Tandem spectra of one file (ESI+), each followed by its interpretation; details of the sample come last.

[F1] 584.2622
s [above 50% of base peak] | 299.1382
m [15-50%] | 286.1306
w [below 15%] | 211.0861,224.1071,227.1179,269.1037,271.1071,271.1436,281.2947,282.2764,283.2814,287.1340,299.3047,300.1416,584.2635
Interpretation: Unknown. tR 5.9 min.

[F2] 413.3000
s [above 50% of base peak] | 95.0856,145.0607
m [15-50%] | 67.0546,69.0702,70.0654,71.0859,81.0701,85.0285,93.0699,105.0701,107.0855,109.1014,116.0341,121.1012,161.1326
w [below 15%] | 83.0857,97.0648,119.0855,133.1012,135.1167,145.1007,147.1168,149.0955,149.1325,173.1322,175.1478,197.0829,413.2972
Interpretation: Level 4: C22H41N2O5+. tR 5.2 min.
Peak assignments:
  m/z 413.2972 C22H41N2O5+ precursor
  m/z 197.0829 C13H11NO+•
  m/z 175.1478 C13H19+
  m/z 173.1322 C13H17+
  m/z 161.1326 C12H17+
  m/z 149.1325 C11H17+
  m/z 149.0955 C10H13O+
  m/z 147.1168 C11H15+
  m/z 145.1007 C11H13+
  m/z 145.0607 C5H9N2O3+
  m/z 135.1167 C10H15+
  m/z 119.0855 C9H11+
  m/z 116.0341 C4H6NO3+
  m/z 109.1014 C8H13+
  m/z 107.0855 C8H11+
  m/z 105.0701 C8H9+
  m/z 97.0648 C6H9O+
  m/z 95.0856 C7H11+
  m/z 93.0699 C7H9+
  m/z 85.0285 C4H5O2+
  m/z 83.0857 C6H11+
  m/z 81.0701 C6H9+
  m/z 71.0859 C5H11+
  m/z 70.0654 C4H8N+
  m/z 69.0702 C5H9+
  m/z 67.0546 C5H7+

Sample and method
Organism: Mus musculus
Acquired on: Q Exactive
Preparation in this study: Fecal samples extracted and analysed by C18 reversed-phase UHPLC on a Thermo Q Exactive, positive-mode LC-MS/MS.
Time: before sleep disruption
Material: feces
Method: C18 RP UHPLC, Q Exactive, positive mode
Medium: regular chow diet
Treatment: sleep disruption
Latitude and longitude as deposited: 42.06 N, 87.67 W
Strain: C57BL/6N
Data set: ONR MouseStudy
Keywords: Sleep Disruption
Accession: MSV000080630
